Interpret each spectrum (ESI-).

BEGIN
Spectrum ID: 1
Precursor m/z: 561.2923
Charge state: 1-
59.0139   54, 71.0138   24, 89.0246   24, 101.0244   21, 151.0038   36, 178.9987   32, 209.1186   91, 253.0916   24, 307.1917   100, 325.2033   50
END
The ion is C27H45O12-. (p = 1.00). CE 27.5.
Assigned peaks: 59.0139 C2H3O2- | 71.0138 C3H3O2- | 89.0246 C3H5O3- | 101.0244 C4H5O3- | 209.1186 C12H17O3- | 307.1917 C18H27O4- | 325.2033 C18H29O5-

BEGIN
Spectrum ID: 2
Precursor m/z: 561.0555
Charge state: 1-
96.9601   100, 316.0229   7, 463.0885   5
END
C21H21O16S- fits the precursor and fragments; [M-H]- of C21H22O16S. Structure not assigned. CE 27.5.
Assigned peaks: 96.9601 HO4S- | 463.0885 C21H19O12- (loss of H2O4S)

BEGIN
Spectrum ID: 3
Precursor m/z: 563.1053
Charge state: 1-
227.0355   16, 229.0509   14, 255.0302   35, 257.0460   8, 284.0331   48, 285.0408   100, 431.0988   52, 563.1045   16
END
Ion C25H23O15-, likely [M-H]- of C25H24O15; structure open. Class: Flavonoids. (p = 0.98). CE 27.5.
Assigned peaks: 227.0355 C13H7O4- | 229.0509 C13H9O4- | 257.0460 C14H9O5- | 284.0331 C15H8O6-• | 285.0408 C15H9O6- | 431.0988 C21H19O10- (loss of C4H4O5) | 563.1045 C25H23O15- precursor

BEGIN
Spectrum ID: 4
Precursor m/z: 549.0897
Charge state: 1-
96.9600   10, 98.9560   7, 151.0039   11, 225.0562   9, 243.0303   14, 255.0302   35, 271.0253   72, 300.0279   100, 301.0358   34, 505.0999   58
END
Ion C24H21O15-, likely [M-H]- of C24H22O15; structure open. Class: Flavonoids. (p = 0.99). CE 27.5.
Ranked candidates for C24H22O15 [M-H]-: 30% Quercetin 3-O-malonylglucoside, O=C(O)CC(=O)OCC1OC(Oc2c(-c3ccc(O)c(O)c3)oc3cc(O)cc(O)c3c2=O)C(O)C(O)C1O | 8% O=C(O)CC(=O)OC1C(Oc2c(-c3ccc(O)c(O)c3)oc3cc(O)cc(O)c3c2=O)OC(CO)C(O)C1O | 6% O=C(O)CC(=O)OC1C(O)C(CO)OC(Oc2c(-c3ccc(O)c(O)c3)oc3cc(O)cc(O)c3c2=O)C1O | 56% not listed
Assigned peaks: 225.0562 C14H9O3- | 243.0303 C13H7O5- | 300.0279 C15H8O7-• | 301.0358 C15H9O7- | 505.0999 C23H21O13- (loss of CO2)

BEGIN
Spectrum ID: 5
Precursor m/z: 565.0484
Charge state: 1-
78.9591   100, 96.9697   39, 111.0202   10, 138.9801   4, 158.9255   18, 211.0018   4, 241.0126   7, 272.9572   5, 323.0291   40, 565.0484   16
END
[M-H]- of Uridine diphosphate glucose (C15H24N2O17P2); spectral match. O(P(=O)(O)OCC1OC(n2ccc(=O)[nH]c2=O)C(O)C1O)P(=O)(O)OC1OC(CO)C(O)C(O)C1O A positional isomer or stereoisomer could give the same spectrum. Belongs to Pyrimidine nucleotides. CE 27.5.
Assigned peaks: 78.9591 O3P- | 96.9697 H2O4P- | 111.0202 C4H3N2O2- | 138.9801 C2H4O5P- | 211.0018 C5H8O7P- | 241.0126 C6H10O8P- | 272.9572 C5H7O9P2- | 565.0484 C15H23N2O17P2- precursor

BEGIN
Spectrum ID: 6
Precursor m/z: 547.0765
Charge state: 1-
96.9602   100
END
Best formula C21H24O15S as [M-H]-; not identified further. CE 27.5.
Assigned peaks: 96.9602 HO4S-

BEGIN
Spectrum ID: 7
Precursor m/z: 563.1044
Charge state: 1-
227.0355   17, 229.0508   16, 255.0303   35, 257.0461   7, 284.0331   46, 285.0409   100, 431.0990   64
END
Ion C25H23O15-, likely [M-H]- of C25H24O15; structure open. Class: Flavonoids. (p = 0.98). CE 27.5.
Assigned peaks: 227.0355 C13H7O4- | 229.0508 C13H9O4- | 257.0461 C14H9O5- | 284.0331 C15H8O6-• | 285.0409 C15H9O6- | 431.0990 C21H19O10- (loss of C4H4O5)

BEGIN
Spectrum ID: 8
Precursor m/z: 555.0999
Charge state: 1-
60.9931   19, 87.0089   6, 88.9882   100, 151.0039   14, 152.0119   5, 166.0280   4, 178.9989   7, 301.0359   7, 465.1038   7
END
Best ion formula, uncertain: C23H23O16-. (p = 0.65). CE 27.5.
Assigned peaks: 60.9931 CHO3- | 87.0089 C3H3O3- | 88.9882 C2HO4- | 301.0359 C15H9O7- | 465.1038 C21H21O12- (loss of C2H2O4)

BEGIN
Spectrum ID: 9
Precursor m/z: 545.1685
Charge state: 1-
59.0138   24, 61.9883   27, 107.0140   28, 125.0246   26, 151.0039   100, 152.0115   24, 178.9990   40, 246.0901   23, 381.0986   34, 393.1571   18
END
The ion is C27H29O12-. (p = 1.00). CE 27.5.
Assigned peaks: 59.0138 C2H3O2- | 125.0246 C6H5O3- | 152.0115 C7H4O4-• | 246.0901 C14H14O4-• | 381.0986 C21H17O7- (loss of C6H12O5) | 393.1571 C20H25O8- (loss of C7H4O4)

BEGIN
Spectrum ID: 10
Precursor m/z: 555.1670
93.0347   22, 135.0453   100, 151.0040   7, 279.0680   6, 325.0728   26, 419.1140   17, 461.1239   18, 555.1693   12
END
Unassigned. CE 27.5.

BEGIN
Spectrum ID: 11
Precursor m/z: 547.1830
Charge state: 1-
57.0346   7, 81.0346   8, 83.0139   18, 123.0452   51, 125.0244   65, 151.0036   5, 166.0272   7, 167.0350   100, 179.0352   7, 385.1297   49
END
Ion C27H31O12-, likely [M-H]- of C27H32O12; structure open. (p = 0.99). CE 27.5.
Assigned peaks: 57.0346 C3H5O- | 81.0346 C5H5O- | 83.0139 C4H3O2- | 123.0452 C7H7O2- | 125.0244 C6H5O3- | 167.0350 C8H7O4- | 179.0352 C9H7O4- | 385.1297 C21H21O7- (loss of C6H10O5)

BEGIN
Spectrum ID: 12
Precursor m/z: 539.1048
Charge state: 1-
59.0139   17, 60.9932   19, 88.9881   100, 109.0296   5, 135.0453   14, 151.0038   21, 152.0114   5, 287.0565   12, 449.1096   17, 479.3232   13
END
Formula only (level 4): C23H24O15, [M-H]-. CE 27.5.
Assigned peaks: 59.0139 C2H3O2- | 60.9932 CHO3- | 88.9881 C2HO4- | 109.0296 C6H5O2- | 135.0453 C8H7O2- | 287.0565 C15H11O6- | 449.1096 C21H21O11- (loss of C2H2O4)

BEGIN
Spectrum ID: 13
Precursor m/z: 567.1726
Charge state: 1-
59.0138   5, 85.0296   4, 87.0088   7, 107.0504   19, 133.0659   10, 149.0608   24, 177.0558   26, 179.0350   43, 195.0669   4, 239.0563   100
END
Best ion formula, uncertain: C26H31O14-. (p = 0.79). CE 27.5.
Assigned peaks: 59.0138 C2H3O2- | 85.0296 C4H5O2- | 87.0088 C3H3O3- | 107.0504 C7H7O- | 133.0659 C9H9O- | 149.0608 C9H9O2- | 177.0558 C10H9O3- | 179.0350 C9H7O4- | 195.0669 C10H11O4- | 239.0563 C11H11O6-

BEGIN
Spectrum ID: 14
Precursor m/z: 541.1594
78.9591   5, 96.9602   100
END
No annotation. CE 27.5.

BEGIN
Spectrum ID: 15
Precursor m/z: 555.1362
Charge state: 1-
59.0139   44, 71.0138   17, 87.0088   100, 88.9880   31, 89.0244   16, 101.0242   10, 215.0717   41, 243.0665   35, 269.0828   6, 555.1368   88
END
Ion C24H27O15-, likely [M-H]- of C24H28O15; structure open. (p = 0.84). CE 27.5.
Assigned peaks: 59.0139 C2H3O2- | 71.0138 C3H3O2- | 87.0088 C3H3O3- | 88.9880 C2HO4- | 89.0244 C3H5O3- | 101.0242 C4H5O3- | 215.0717 C13H11O3- | 243.0665 C14H11O4- | 269.0828 C16H13O4- | 555.1368 C24H27O15- precursor

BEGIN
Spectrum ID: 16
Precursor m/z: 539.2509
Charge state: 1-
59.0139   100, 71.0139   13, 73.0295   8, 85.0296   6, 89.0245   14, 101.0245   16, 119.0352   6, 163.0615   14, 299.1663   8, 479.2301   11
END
The ion is C27H39O11-. Class: Prenol lipids. (p = 0.99). CE 27.5.
Assigned peaks: 59.0139 C2H3O2- | 71.0139 C3H3O2- | 73.0295 C3H5O2- | 85.0296 C4H5O2- | 89.0245 C3H5O3- | 101.0245 C4H5O3- | 119.0352 C4H7O4- | 163.0615 C6H11O5- | 299.1663 C19H23O3- | 479.2301 C25H35O9- (loss of C2H4O2)

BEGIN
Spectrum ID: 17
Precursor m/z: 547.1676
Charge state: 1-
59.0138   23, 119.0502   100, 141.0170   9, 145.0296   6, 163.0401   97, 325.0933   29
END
The ion is C23H31O15-. (p = 1.00). CE 27.5.
Assigned peaks: 59.0138 C2H3O2- | 119.0502 C8H7O- | 145.0296 C9H5O2- | 163.0401 C9H7O3- | 325.0933 C15H17O8-

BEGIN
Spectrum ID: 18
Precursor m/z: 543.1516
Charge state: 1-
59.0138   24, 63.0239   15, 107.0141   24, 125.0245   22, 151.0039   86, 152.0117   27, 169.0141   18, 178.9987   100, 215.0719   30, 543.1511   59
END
The ion is C27H27O12-. (p = 0.98). CE 27.5.
Assigned peaks: 59.0138 C2H3O2- | 63.0239 C5H3- | 125.0245 C6H5O3- | 152.0117 C7H4O4-• | 169.0141 C7H5O5- | 215.0719 C13H11O3- | 543.1511 C27H27O12- precursor

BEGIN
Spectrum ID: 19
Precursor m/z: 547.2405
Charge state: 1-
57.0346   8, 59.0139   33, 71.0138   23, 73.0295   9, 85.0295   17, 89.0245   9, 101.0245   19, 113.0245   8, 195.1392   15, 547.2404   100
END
Ion C25H39O13-, likely [M-H]- of C25H40O13; structure open. (p = 0.92). CE 27.5.
Assigned peaks: 57.0346 C3H5O- | 59.0139 C2H3O2- | 71.0138 C3H3O2- | 73.0295 C3H5O2- | 85.0295 C4H5O2- | 89.0245 C3H5O3- | 101.0245 C4H5O3- | 113.0245 C5H5O3- | 195.1392 C12H19O2- | 547.2404 C25H39O13- precursor

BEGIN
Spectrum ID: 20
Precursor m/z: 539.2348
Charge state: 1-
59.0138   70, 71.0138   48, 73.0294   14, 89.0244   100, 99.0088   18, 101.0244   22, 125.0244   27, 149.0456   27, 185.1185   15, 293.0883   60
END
Level 3: related to the [M+HCOO]- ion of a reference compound, CC(=CCOC1OC(COC2OCC(O)(CO)C2O)C(O)C(O)C1O)C(C)(C)O, with +C4H6O (+70.0419 Da). (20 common, 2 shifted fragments) So [M+HCOO]- of C22H38O12. The formula is firmer than the structure. CE 27.5.
Assigned peaks: 59.0138 C2H3O2- | 71.0138 C3H3O2- | 73.0294 C3H5O2- | 89.0244 C3H5O3- | 99.0088 C4H3O3- | 101.0244 C4H5O3- | 125.0244 C6H5O3- | 149.0456 C5H9O5- | 293.0883 C11H17O9-

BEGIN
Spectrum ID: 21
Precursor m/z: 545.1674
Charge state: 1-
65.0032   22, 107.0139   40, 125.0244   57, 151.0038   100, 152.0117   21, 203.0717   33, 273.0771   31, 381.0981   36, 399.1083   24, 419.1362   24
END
Ion C27H29O12-, likely [M-H]- of C27H30O12; structure open. Class: Flavonoids. (p = 0.99). CE 27.5.
Assigned peaks: 65.0032 C4HO- | 125.0244 C6H5O3- | 152.0117 C7H4O4-• | 203.0717 C12H11O3- | 273.0771 C15H13O5- | 381.0981 C21H17O7- (loss of C6H12O5) | 399.1083 C21H19O8- (loss of C6H10O4) | 419.1362 C21H23O9- (loss of C6H6O3)

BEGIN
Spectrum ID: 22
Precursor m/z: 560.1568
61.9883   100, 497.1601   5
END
No confident match or formula. CE 27.5.

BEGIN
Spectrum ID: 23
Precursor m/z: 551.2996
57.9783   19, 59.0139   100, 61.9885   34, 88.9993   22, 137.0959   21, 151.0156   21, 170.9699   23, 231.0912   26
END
Unknown. CE 27.5.

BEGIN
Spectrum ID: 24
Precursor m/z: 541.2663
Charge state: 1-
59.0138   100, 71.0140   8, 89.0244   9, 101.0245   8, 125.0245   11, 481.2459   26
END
The ion is C27H41O11-. (p = 0.97). CE 27.5.
Assigned peaks: 59.0138 C2H3O2- | 71.0140 C3H3O2- | 89.0244 C3H5O3- | 101.0245 C4H5O3- | 125.0245 C6H5O3- | 481.2459 C25H37O9- (loss of C2H4O2)

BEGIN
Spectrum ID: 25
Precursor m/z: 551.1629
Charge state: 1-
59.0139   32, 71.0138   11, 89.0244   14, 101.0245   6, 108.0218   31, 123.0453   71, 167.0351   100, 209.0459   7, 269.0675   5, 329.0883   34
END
Ion C22H31O16-, likely [M+CH3COO]- of C20H28O14; structure open. (p = 0.92). CE 27.5.
Assigned peaks: 59.0139 C2H3O2- | 71.0138 C3H3O2- | 89.0244 C3H5O3- | 101.0245 C4H5O3- | 108.0218 C6H4O2-• | 123.0453 C7H7O2- | 167.0351 C8H7O4- | 209.0459 C10H9O5- | 269.0675 C12H13O7- | 329.0883 C14H17O9-

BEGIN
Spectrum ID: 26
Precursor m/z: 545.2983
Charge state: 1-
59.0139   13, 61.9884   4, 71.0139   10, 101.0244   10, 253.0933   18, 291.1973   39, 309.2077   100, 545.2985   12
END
Ion C27H45O11-, likely [M-H]- of C27H46O11; structure open. (p = 0.95). CE 27.5.
Assigned peaks: 59.0139 C2H3O2- | 71.0139 C3H3O2- | 101.0244 C4H5O3- | 253.0933 C9H17O8- | 291.1973 C18H27O3- | 309.2077 C18H29O4- | 545.2985 C27H45O11- precursor

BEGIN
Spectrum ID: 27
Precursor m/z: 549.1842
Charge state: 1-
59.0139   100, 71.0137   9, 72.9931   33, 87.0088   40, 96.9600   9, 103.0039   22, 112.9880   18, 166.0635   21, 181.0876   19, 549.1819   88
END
Ion C23H33O15-, likely [M-H]- of C23H34O15; structure open. Class: Organooxygen compounds. (p = 0.97). CE 27.5.
Assigned peaks: 59.0139 C2H3O2- | 71.0137 C3H3O2- | 72.9931 C2HO3- | 87.0088 C3H3O3- | 103.0039 C3H3O4- | 112.9880 C4HO4- | 166.0635 C9H10O3-• | 181.0876 C10H13O3- | 549.1819 C23H33O15- precursor

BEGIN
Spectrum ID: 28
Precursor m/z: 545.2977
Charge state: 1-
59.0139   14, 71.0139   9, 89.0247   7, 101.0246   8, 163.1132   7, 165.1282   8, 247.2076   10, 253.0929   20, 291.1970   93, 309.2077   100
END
The ion is C27H45O11-. (p = 0.96). CE 27.5.
Assigned peaks: 59.0139 C2H3O2- | 71.0139 C3H3O2- | 89.0247 C3H5O3- | 101.0246 C4H5O3- | 163.1132 C11H15O- | 165.1282 C11H17O- | 247.2076 C17H27O- | 253.0929 C9H17O8- | 291.1970 C18H27O3- | 309.2077 C18H29O4-

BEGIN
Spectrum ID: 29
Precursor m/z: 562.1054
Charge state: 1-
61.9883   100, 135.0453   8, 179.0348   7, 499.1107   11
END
Precursor ion composition C21H24NO17-; no structure assigned. CE 27.5.
Assigned peaks: 135.0453 C8H7O2- | 179.0348 C9H7O4-

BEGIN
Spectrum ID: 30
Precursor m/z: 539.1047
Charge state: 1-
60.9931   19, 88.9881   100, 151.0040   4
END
Formula only (level 4): C23H24O15, [M-H]-. CE 27.5.
Assigned peaks: 60.9931 CHO3- | 88.9881 C2HO4-

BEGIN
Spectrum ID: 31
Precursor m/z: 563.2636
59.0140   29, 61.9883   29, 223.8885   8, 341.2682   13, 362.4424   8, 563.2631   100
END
No annotation. CE 27.5.

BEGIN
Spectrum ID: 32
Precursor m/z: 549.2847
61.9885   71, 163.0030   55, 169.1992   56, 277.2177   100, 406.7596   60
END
Unknown. CE 27.5.

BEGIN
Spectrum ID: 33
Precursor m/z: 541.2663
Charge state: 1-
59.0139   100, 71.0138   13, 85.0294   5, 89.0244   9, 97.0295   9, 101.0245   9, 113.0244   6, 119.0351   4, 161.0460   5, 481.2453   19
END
The ion is C27H41O11-. (p = 0.97). CE 27.5.
Assigned peaks: 59.0139 C2H3O2- | 71.0138 C3H3O2- | 85.0294 C4H5O2- | 89.0244 C3H5O3- | 97.0295 C5H5O2- | 101.0245 C4H5O3- | 113.0244 C5H5O3- | 119.0351 C4H7O4- | 161.0460 C6H9O5- | 481.2453 C25H37O9- (loss of C2H4O2)

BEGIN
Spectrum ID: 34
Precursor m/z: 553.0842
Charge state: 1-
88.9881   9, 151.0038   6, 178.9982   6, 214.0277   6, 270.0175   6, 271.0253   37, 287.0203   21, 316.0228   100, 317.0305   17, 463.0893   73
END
Best ion formula, uncertain: C23H21O16-. Class: Flavonoids. (p = 0.82). CE 27.5.
Assigned peaks: 88.9881 C2HO4- | 316.0228 C15H8O8-• | 317.0305 C15H9O8- | 463.0893 C21H19O12- (loss of C2H2O4)

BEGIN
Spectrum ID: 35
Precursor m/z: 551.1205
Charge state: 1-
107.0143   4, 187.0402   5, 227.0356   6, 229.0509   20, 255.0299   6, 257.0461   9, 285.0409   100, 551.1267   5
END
Best ion formula, uncertain: C28H23O12-. (p = 0.69). CE 27.5.
Assigned peaks: 187.0402 C11H7O3- | 227.0356 C13H7O4- | 229.0509 C13H9O4- | 257.0461 C14H9O5- | 285.0409 C15H9O6-

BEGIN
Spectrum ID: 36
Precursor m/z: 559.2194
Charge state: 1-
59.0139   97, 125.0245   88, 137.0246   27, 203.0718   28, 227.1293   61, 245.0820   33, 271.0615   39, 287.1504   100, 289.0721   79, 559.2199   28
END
The ion is C29H35O11-. (p = 0.98). CE 27.5.
Assigned peaks: 59.0139 C2H3O2- | 125.0245 C6H5O3- | 137.0246 C7H5O3- | 203.0718 C12H11O3- | 227.1293 C12H19O4- | 245.0820 C14H13O4- | 271.0615 C15H11O5- | 287.1504 C14H23O6- | 289.0721 C15H13O6- | 559.2199 C29H35O11- precursor

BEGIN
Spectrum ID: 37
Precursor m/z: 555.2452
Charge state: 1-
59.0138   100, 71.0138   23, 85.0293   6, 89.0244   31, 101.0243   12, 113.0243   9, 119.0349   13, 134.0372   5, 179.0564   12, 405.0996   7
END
The ion is C27H39O12-. (p = 0.99). CE 27.5.
Assigned peaks: 59.0138 C2H3O2- | 71.0138 C3H3O2- | 85.0293 C4H5O2- | 89.0244 C3H5O3- | 101.0243 C4H5O3- | 113.0243 C5H5O3- | 119.0349 C4H7O4- | 179.0564 C6H11O6-

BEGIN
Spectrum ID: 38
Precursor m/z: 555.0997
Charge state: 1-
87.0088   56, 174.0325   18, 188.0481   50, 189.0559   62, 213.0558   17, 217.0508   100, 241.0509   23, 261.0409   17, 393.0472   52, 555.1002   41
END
Best formula C23H24O16 as [M-H]-; not identified further. CE 27.5.
Assigned peaks: 87.0088 C3H3O3- | 174.0325 C10H6O3-• | 188.0481 C11H8O3-• | 189.0559 C11H9O3- | 213.0558 C13H9O3- | 217.0508 C12H9O4- | 241.0509 C14H9O4- | 261.0409 C13H9O6- | 393.0472 C17H13O11- (loss of C6H10O5) | 555.1002 C23H23O16- precursor

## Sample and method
Study organism: Cercis glabra
Instrument: Q Exactive
Data set: Reference metabolome of Cercis glabra, several tissues, redundant spectra removed
